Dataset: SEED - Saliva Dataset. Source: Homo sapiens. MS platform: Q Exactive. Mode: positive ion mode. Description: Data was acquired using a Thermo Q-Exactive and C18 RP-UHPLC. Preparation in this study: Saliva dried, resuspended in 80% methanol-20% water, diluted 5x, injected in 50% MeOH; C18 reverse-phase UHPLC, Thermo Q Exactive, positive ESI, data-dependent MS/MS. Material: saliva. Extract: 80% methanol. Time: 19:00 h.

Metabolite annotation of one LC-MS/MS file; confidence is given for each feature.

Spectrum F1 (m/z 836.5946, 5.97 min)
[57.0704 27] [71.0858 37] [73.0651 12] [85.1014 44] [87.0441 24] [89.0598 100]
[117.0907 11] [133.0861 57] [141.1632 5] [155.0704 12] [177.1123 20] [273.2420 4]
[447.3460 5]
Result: Ion C40H86NO16+, likely [M+NH4]+ of C40H82O16; structure open. Class: Organooxygen compounds.
Ranked candidates for C40H82O16 [M+NH4]+: CCCCCCCCCCOCCOCCOCCOCCOCCOCCOCCOCCOCCOCCOCCOCCOCCOCCOCCO 0.48; none of these 0.52
Peak assignments: 447.3460: C28H47O4+; 273.2420: C16H33O3+; 177.1123: C8H17O4+; 155.0704: C8H11O3+; 141.1632: C10H21+; 133.0861: C6H13O3+; 117.0907: C6H13O2+; 89.0598: C4H9O2+; 87.0441: C4H7O2+; 85.1014: C6H13+; 73.0651: C4H9O+; 71.0858: C5H11+; 57.0704: C4H9+

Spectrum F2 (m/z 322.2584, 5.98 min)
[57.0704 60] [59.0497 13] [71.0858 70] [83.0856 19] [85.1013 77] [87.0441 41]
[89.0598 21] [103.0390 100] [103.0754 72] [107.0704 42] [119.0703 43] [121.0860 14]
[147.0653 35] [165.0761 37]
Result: Ion C16H36NO5+, likely [M+NH4]+ of C16H32O5; structure open.
Ranked candidates for C16H32O5 [M+NH4]+: 2-[2-(2-decoxyethoxy)ethoxy]acetic acid, CCCCCCCCCCOCCOCCOCC(=O)O (in silico) 0.13; none of these 0.87
Peak assignments: 165.0761: C6H13O5+; 147.0653: C6H11O4+; 121.0860: C5H13O3+; 119.0703: C5H11O3+; 107.0704: C4H11O3+; 103.0754: C5H11O2+; 103.0390: C4H7O3+; 89.0598: C4H9O2+; 87.0441: C4H7O2+; 85.1013: C6H13+; 83.0856: C6H11+; 71.0858: C5H11+; 59.0497: C3H7O+; 57.0704: C4H9+

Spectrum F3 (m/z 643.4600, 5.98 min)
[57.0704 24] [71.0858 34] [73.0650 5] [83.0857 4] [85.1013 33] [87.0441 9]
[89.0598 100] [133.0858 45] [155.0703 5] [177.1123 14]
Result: Ion formula C32H67O12+; adduct and structure open. Class: Organooxygen compounds.
Peak assignments: 177.1123: C8H17O4+; 155.0703: C8H11O3+; 133.0858: C6H13O3+; 89.0598: C4H9O2+; 87.0441: C4H7O2+; 85.1013: C6H13+; 83.0857: C6H11+; 73.0650: C4H9O+; 71.0858: C5H11+; 57.0704: C4H9+

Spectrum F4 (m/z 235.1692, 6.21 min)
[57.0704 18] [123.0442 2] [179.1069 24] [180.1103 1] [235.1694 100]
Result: Ion formula C15H23O2+; adduct and structure open.
Peak assignments: 235.1694: C15H23O2+ (precursor); 179.1069: C11H15O2+ (loss of C4H8); 123.0442: C7H7O2+; 57.0704: C4H9+

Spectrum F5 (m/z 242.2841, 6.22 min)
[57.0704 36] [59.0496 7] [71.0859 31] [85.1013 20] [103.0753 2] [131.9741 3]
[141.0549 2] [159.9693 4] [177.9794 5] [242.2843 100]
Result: Ion formula C16H36N+; adduct and structure open. Class: Organonitrogen compounds.
Peak assignments: 242.2843: C16H36N+ (precursor); 85.1013: C6H13+; 71.0859: C5H11+; 57.0704: C4H9+

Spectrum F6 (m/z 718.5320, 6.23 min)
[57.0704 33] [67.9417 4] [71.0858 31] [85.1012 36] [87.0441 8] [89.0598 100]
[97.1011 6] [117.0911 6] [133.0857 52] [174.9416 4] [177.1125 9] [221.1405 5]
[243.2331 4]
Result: Ion C35H76NO13+, likely [M+NH4]+ of C35H72O13; structure open.
Ranked candidates for C35H72O13 [M+NH4]+: CCCCCCCCCCCOCCOCCOCCOCCOCCOCCOCCOCCOCCOCCOCCOCCO 0.48; none of these 0.52
Peak assignments: 177.1125: C8H17O4+; 133.0857: C6H13O3+; 117.0911: C6H13O2+; 97.1011: C7H13+; 89.0598: C4H9O2+; 87.0441: C4H7O2+; 85.1012: C6H13+; 71.0858: C5H11+; 57.0704: C4H9+

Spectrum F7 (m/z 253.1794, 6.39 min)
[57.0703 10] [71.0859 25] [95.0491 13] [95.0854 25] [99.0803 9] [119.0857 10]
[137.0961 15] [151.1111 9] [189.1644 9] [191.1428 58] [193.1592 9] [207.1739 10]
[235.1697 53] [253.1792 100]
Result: Ion formula C15H25O3+; adduct and structure open. Class: Hydroxy acids and derivatives.
Peak assignments: 253.1792: C15H25O3+ (precursor); 235.1697: C15H23O2+ (loss of H2O); 207.1739: C14H23O+ (loss of CH2O2); 193.1592: C13H21O+ (loss of C2H4O2); 191.1428: C13H19O+ (loss of C2H6O2); 189.1644: C14H21+ (loss of CH2O2 + H2O); 151.1111: C10H15O+; 137.0961: C9H13O+; 119.0857: C9H11+; 99.0803: C6H11O+; 95.0854: C7H11+; 95.0491: C6H7O+; 71.0859: C5H11+; 57.0703: C4H9+

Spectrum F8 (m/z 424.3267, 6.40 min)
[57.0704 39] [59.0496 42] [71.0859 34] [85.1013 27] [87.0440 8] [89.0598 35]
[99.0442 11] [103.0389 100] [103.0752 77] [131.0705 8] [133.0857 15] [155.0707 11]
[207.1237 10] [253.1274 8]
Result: Ion C21H46NO7+, likely [M+NH4]+ of C21H42O7; structure open.
Ranked candidates for C21H42O7 [M+NH4]+: CCCCCCCCCCCOCCOCCOCCOCCOCC(=O)O 0.50; none of these 0.50
Peak assignments: 253.1274: C10H21O7+; 155.0707: C8H11O3+; 133.0857: C6H13O3+; 131.0705: C6H11O3+; 103.0752: C5H11O2+; 103.0389: C4H7O3+; 99.0442: C5H7O2+; 89.0598: C4H9O2+; 87.0440: C4H7O2+; 85.1013: C6H13+; 71.0859: C5H11+; 59.0496: C3H7O+; 57.0704: C4H9+

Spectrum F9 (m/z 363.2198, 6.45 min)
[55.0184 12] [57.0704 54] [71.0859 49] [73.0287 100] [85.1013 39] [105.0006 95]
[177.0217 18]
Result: Best ion formula, uncertain: C18H35O5S+.
Ranked candidates for C18H34O5S [M+H]+: CCCCCCCCCCCCOC(=O)CCS(=O)CCC(=O)O (in silico) 0.17; none of these 0.83
Peak assignments: 177.0217: C6H9O4S+; 105.0006: C3H5O2S+; 85.1013: C6H13+; 73.0287: C3H5O2+; 71.0859: C5H11+; 57.0704: C4H9+; 55.0184: C3H3O+

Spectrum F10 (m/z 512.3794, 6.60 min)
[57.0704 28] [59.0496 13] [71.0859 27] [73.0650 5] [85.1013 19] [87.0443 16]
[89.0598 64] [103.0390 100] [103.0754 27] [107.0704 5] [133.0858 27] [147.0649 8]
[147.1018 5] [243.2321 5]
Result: Ion C25H54NO9+, likely [M+NH4]+ of C25H50O9; structure open. Class: Carboxylic acids and derivatives.
Ranked candidates for C25H50O9 [M+NH4]+: CCCCCCCCCCCOCCOCCOCCOCCOCCOCCOCC(=O)O 0.46; CCCCCCCCCCOCCOCCOCCOCCOCCOCCOCC(=O)OC 0.03; none of these 0.51
Peak assignments: 243.2321: C15H31O2+; 147.1018: C7H15O3+; 147.0649: C6H11O4+; 133.0858: C6H13O3+; 107.0704: C4H11O3+; 103.0754: C5H11O2+; 103.0390: C4H7O3+; 89.0598: C4H9O2+; 87.0443: C4H7O2+; 85.1013: C6H13+; 73.0650: C4H9O+; 71.0859: C5H11+; 59.0496: C3H7O+; 57.0704: C4H9+

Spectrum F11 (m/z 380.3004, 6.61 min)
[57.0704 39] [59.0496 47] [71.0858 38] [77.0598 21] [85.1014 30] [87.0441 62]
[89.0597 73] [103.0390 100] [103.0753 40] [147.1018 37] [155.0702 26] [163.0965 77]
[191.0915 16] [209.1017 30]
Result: Ion C19H42NO6+, likely [M+NH4]+ of C19H38O6; structure open. Class: Carboxylic acids and derivatives.
Ranked candidates for C19H38O6 [M+NH4]+: 2-[2-[2-(2-undecoxyethoxy)ethoxy]ethoxy]acetic acid, CCCCCCCCCCCOCCOCCOCCOCC(=O)O 0.41; none of these 0.59
Peak assignments: 209.1017: C8H17O6+; 191.0915: C8H15O5+; 163.0965: C7H15O4+; 155.0702: C8H11O3+; 147.1018: C7H15O3+; 103.0753: C5H11O2+; 103.0390: C4H7O3+; 89.0597: C4H9O2+; 87.0441: C4H7O2+; 85.1014: C6H13+; 77.0598: C3H9O2+; 71.0858: C5H11+; 59.0496: C3H7O+; 57.0704: C4H9+

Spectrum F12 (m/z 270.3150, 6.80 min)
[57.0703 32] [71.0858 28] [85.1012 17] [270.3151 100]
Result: Ion formula C18H40N+; adduct and structure open. Class: Organonitrogen compounds.
Peak assignments: 270.3151: C18H40N+ (precursor); 85.1012: C6H13+; 71.0858: C5H11+; 57.0703: C4H9+

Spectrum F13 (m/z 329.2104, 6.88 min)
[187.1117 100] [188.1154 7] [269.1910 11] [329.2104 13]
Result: Ion C21H29O3+, likely [M+H]+ of C21H28O3; structure open. Class: Prenol lipids.
Ranked candidates for C21H28O3 [M+H]+: methyl 7-oxodehydroabietate, COC(=O)C1(C)CCCC2(C)c3ccc(C(C)C)cc3C(=O)CC12 0.49; COC(=O)C1(C)CCCC2(C)c3cc(O)c(C(C)C)cc3C=CC12 0.14; C=C(C)c1cc(O)cc2c1CCC1C(C)(C(=O)OC)CCCC21C 0.06; none of these 0.31
Peak assignments: 329.2104: C21H29O3+ (precursor); 187.1117: C13H15O+

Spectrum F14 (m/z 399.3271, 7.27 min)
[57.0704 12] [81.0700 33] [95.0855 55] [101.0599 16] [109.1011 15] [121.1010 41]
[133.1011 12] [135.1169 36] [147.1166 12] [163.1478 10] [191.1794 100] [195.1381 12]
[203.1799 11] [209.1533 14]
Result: Ion formula C27H43O2+; adduct and structure open.
Ranked candidates for C27H44O3 [M+H-H2O]+: 3-Epicabraleahydroxylactone, CC1(C2CCC3(C)C2CCC2C4(C)CCC(O)C(C)(C)C4CCC23C)CCC(=O)O1 0.19; none of these 0.81
Peak assignments: 209.1533: C13H21O2+; 203.1799: C15H23+; 195.1381: C12H19O2+; 191.1794: C14H23+; 163.1478: C12H19+; 147.1166: C11H15+; 135.1169: C10H15+; 133.1011: C10H13+; 121.1010: C9H13+; 109.1011: C8H13+; 101.0599: C5H9O2+; 95.0855: C7H11+; 81.0700: C6H9+; 57.0704: C4H9+

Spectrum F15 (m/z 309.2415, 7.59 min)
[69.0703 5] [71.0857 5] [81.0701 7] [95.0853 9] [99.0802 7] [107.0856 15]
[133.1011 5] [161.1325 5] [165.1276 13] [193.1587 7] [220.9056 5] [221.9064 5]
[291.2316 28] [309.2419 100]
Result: Ion formula C19H33O3+; adduct and structure open.
Peak assignments: 309.2419: C19H33O3+ (precursor); 291.2316: C19H31O2+ (loss of H2O); 193.1587: C13H21O+; 165.1276: C11H17O+; 161.1325: C12H17+; 133.1011: C10H13+; 107.0856: C8H11+; 99.0802: C6H11O+; 95.0853: C7H11+; 81.0701: C6H9+; 71.0857: C5H11+; 69.0703: C5H9+

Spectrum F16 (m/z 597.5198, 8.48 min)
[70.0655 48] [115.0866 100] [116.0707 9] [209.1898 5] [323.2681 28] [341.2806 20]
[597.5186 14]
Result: Ion C35H69N2O5+, likely [M+H]+ of C35H68N2O5; structure open. Class: Carboxylic acids and derivatives.
Ranked candidates for C35H68N2O5 [M+H]+: CCCCCCCCCCCCCCCC(=O)OC(CCCCCCCCCCC)CC(=O)NC(CCCN)C(=O)O (in silico) 0.17; CCCCCCCCCCCCCCCC(=O)OC(CCCCCC)CCCCCCC(=O)NC(CCCN)C(=O)O 0.13; none of these 0.70
Peak assignments: 597.5186: C35H69N2O5+ (precursor); 341.2806: C19H37N2O3+; 209.1898: C14H25O+; 116.0707: C5H10NO2+; 115.0866: C5H11N2O+; 70.0655: C4H8N+

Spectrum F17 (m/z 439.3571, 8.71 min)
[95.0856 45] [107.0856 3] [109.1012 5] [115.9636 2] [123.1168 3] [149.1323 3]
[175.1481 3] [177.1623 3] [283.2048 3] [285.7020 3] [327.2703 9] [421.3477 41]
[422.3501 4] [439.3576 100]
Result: Ion formula C30H47O2+; adduct and structure open.
Peak assignments: 439.3576: C30H47O2+ (precursor); 421.3477: C30H45O+ (loss of H2O); 283.2048: C20H27O+; 175.1481: C13H19+; 149.1323: C11H17+; 123.1168: C9H15+; 109.1012: C8H13+; 107.0856: C8H11+; 95.0856: C7H11+

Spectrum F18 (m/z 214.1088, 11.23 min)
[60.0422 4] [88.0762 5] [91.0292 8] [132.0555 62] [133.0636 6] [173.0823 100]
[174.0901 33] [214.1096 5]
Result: Ion formula C11H12N5+; adduct and structure open.
Peak assignments: 214.1096: C11H12N5+ (precursor); 174.0901: C9H10N4+•; 173.0823: C9H9N4+ (loss of C2H3N); 132.0555: C7H6N3+ (loss of C4H6N2); 91.0292: C5H3N2+

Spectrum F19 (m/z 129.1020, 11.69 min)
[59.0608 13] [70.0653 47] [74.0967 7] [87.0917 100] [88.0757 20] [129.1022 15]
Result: Ion formula C6H13N2O+; adduct and structure open.
Peak assignments: 129.1022: C6H13N2O+ (precursor); 88.0757: C4H10NO+ (loss of C2H3N); 87.0917: C4H11N2+ (loss of C2H2O); 74.0967: C4H12N+ (loss of C2HNO); 70.0653: C4H8N+ (loss of C2H5NO); 59.0608: C2H7N2+ (loss of C4H6O)

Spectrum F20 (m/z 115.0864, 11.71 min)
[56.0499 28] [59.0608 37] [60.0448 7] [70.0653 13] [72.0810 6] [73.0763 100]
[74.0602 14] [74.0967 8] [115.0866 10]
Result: Ion C5H11N2O+, likely [M+H]+ of C5H10N2O; structure open.
Ranked candidates for C5H10N2O [M+H]+: N-(1-aminopropylidene)acetamide, CCC(N)=NC(C)=O 0.06; N-ethanimidoyl-N-methylacetamide, CC(=N)N(C)C(C)=O 0.05; none of these 0.89
Peak assignments: 115.0866: C5H11N2O+ (precursor); 74.0602: C3H8NO+ (loss of C2H3N); 73.0763: C3H9N2+ (loss of C2H2O); 72.0810: C4H10N+ (loss of HNCO); 70.0653: C4H8N+ (loss of CH3NO); 60.0448: C2H6NO+ (loss of C3H5N); 59.0608: C2H7N2+ (loss of C3H4O); 56.0499: C3H6N+ (loss of C2H5NO)
